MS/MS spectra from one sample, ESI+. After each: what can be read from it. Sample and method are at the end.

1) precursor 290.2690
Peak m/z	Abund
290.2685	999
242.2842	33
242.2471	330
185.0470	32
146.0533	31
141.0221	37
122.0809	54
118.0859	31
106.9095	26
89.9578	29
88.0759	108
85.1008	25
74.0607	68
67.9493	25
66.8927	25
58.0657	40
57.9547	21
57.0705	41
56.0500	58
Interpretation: The ion is C16H36NO3+. Class: Organonitrogen compounds. Observed at 203 s.
Annotated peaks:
- m/z 56.0500 C3H6N+
- m/z 57.0705 C4H9+
- m/z 58.0657 C3H8N+
- m/z 74.0607 C3H8NO+
- m/z 85.1008 C6H13+
- m/z 88.0759 C4H10NO+
- m/z 118.0859 C5H12NO2+
- m/z 122.0809 C4H12NO3+
- m/z 242.2471 C15H32NO+
- m/z 290.2685 C16H36NO3+ (precursor)
Structure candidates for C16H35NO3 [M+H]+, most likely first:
- N,N-bis(2-hydroxyethyl)dodecan-1-amine oxide, CCCCCCCCCCCC[N+]([O-])(CCO)CCO, p=0.52
- none of these, p=0.48

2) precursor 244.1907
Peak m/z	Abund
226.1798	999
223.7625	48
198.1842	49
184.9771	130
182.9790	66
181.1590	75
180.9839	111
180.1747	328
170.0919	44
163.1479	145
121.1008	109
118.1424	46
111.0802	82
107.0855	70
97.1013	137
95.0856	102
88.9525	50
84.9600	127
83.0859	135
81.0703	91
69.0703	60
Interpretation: C13H26NO3+; most likely C13H25NO3 as [M+H]+. No structure assigned. Class: Fatty Acyls. Observed at 158 s.
Annotated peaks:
- m/z 69.0703 C5H9+
- m/z 81.0703 C6H9+
- m/z 83.0859 C6H11+
- m/z 95.0856 C7H11+
- m/z 97.1013 C7H13+
- m/z 107.0855 C8H11+
- m/z 111.0802 C7H11O+
- m/z 121.1008 C9H13+
- m/z 163.1479 C12H19+
- m/z 180.1747 C12H22N+
- m/z 181.1590 C12H21O+
- m/z 226.1798 C13H24NO2+
Structure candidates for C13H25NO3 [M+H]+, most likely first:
- 13-amino-13-oxotridecanoic acid, NC(=O)CCCCCCCCCCCC(=O)O (in silico), p=0.21
- none of these, p=0.79

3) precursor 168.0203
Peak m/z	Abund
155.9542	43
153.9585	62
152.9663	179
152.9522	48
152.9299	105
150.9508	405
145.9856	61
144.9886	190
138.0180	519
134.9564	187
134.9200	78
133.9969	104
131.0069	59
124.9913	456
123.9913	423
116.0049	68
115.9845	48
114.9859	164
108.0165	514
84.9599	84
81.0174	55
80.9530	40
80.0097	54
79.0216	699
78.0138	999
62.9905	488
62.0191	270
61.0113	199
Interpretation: Unknown. Observed at 177 s.

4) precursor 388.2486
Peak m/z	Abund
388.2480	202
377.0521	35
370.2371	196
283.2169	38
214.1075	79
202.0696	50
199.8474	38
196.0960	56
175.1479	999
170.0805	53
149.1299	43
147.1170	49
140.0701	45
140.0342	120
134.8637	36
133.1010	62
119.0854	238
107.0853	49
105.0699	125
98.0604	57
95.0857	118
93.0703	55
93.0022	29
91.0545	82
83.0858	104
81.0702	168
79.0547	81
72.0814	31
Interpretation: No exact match. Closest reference: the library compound, CC=CC1C=CC2CC(C)CCC2C1(C)C(=O)c1c(O)c(CO)n(C)c1O ([M+H]+ 374.2326), shifted by +14.0157 (+CH2). So [M+H]+ of C23H33NO4. The scaffold is a hypothesis. Observed at 325 s.
Annotated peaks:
- m/z 79.0547 C6H7+
- m/z 81.0702 C6H9+
- m/z 83.0858 C6H11+
- m/z 91.0545 C7H7+
- m/z 93.0703 C7H9+
- m/z 95.0857 C7H11+
- m/z 98.0604 C5H8NO+
- m/z 105.0699 C8H9+
- m/z 107.0853 C8H11+
- m/z 119.0854 C9H11+
- m/z 133.1010 C10H13+
- m/z 140.0342 C6H6NO3+
- m/z 140.0701 C7H10NO2+
- m/z 147.1170 C11H15+
- m/z 170.0805 C8H12NO3+
- m/z 175.1479 C13H19+
- m/z 196.0960 C10H14NO3+
- m/z 214.1075 C10H16NO4+
- m/z 370.2371 C23H32NO3+
- m/z 388.2480 C23H34NO4+ (precursor)

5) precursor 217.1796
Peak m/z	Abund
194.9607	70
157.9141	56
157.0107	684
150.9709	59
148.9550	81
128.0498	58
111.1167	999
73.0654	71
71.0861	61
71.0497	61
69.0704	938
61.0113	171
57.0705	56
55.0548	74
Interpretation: C12H25O3+; most likely C12H24O3 as [M+H]+. No structure assigned. Observed at 224 s.
Annotated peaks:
- m/z 55.0548 C4H7+
- m/z 57.0705 C4H9+
- m/z 69.0704 C5H9+
- m/z 71.0497 C4H7O+
- m/z 71.0861 C5H11+
- m/z 73.0654 C4H9O+
- m/z 111.1167 C8H15+
Structure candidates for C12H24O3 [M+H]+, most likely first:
- CC(C)C(=O)OCC(C)(C)C(O)C(C)C, p=0.15
- 3-hydroxy-2,4,4-trimethylpentyl 2-methylpropanoate, CC(C)C(=O)OCC(C)C(O)C(C)(C)C, p=0.04
- none of these, p=0.81

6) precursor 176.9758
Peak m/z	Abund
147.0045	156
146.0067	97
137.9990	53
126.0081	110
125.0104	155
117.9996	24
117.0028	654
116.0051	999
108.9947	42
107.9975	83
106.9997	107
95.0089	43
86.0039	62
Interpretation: No confident match or formula. Observed at 107 s.

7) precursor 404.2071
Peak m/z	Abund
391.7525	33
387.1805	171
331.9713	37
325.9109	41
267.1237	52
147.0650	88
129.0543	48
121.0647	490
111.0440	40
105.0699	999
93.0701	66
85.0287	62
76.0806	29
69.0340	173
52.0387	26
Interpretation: C22H30NO6+; most likely C22H26O6 as [M+NH4]+. No structure assigned. Observed at 202 s.
Annotated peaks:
- m/z 69.0340 C4H5O+
- m/z 85.0287 C4H5O2+
- m/z 93.0701 C7H9+
- m/z 105.0699 C8H9+
- m/z 121.0647 C8H9O+
- m/z 129.0543 C6H9O3+
- m/z 147.0650 C6H11O4+
- m/z 267.1237 C14H19O5+
- m/z 387.1805 C22H27O6+
Structure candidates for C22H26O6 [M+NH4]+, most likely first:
- Cc1ccc(C2OC3COC(c4ccc(C)cc4)OC3C(C(O)CO)O2)cc1, p=0.47
- Cc1ccc(C2OCC(C(O)C(O)C3COC(c4ccc(C)cc4)O3)O2)cc1, p=0.09
- Cc1ccccc1C1OC2COC(c3ccccc3C)OC2C(C(O)CO)O1, p=0.04
- Cc1ccc(C2OCC(C3OC(c4ccc(C)cc4)OC3C(O)CO)O2)cc1, p=0.03
- none of these, p=0.37

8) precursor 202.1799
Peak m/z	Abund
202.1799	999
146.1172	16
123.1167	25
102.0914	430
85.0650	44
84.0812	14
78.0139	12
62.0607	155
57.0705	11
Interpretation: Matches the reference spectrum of 4-Hydroxy-1-(2-hydroxyethyl)-2,2,6,6-tetramethylpiperidine. Formula C11H23NO2, ion [M+H]+, structure CC1(C)CC(O)CC(C)(C)N1CCO. Regioisomers cannot be ruled out by MS2. Observed at 17 s.
Annotated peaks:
- m/z 62.0607 C2H8NO+
- m/z 84.0812 C5H10N+ tetrahydropyridinium (piperidine type)
- m/z 85.0650 C5H9O+
- m/z 102.0914 C5H12NO+
- m/z 123.1167 C9H15+
- m/z 146.1172 C7H16NO2+
- m/z 202.1799 C11H24NO2+ (precursor)

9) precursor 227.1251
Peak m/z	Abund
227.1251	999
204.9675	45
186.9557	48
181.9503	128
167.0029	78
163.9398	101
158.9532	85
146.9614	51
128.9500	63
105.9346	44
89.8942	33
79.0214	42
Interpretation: Not annotated. Observed at 158 s.

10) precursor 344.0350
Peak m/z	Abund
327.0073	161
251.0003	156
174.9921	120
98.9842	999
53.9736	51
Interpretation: C9H22Cl3NO4P+; most likely C9H18Cl3O4P as [M+NH4]+. No structure assigned. Class: Organic phosphoric acids and derivatives. Observed at 210 s.
Annotated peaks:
- m/z 327.0073 C9H19Cl3O4P+
Structure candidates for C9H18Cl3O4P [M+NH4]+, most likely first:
- Tris(1-chloro-2-propyl)phosphate, CC(CCl)OP(=O)(OC(C)CCl)OC(C)CCl, p=0.30
- Tris(3-chloropropyl) phosphate, O=P(OCCCCl)(OCCCCl)OCCCCl, p=0.07
- Tris(2-chloropropyl) phosphate, CC(Cl)COP(=O)(OCC(C)Cl)OCC(C)Cl, p=0.05
- bis(1-chloropropan-2-yl) 2-chloropropyl phosphate, CC(Cl)COP(=O)(OC(C)CCl)OC(C)CCl, p=0.04
- none of these, p=0.54

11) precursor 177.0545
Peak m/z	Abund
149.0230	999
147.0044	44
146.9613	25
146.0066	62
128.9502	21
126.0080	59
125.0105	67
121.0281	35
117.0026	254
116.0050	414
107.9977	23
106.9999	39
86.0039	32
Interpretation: The ion is C10H9O3+. Possibly formed in the source. Observed at 200 s.
Annotated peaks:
- m/z 149.0230 C8H5O3+

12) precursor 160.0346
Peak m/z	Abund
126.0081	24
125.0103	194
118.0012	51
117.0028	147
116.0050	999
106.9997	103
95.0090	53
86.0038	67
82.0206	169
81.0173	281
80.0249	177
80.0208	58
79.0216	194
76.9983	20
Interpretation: Not annotated. Observed at 136 s.

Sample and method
Instrument: LTQ Orbitrap
Study design: Pure natural compounds isolated from plants by a company were analysed by LC-MS/MS for spectral library building. There is no comparative experimental design.
Method: pos ionization mode, LTQ Orbitrap
Run type: standard
Material: pure plant-derived natural compound
Data set: MSMS-Chooser-[PF017796-01]
Accession: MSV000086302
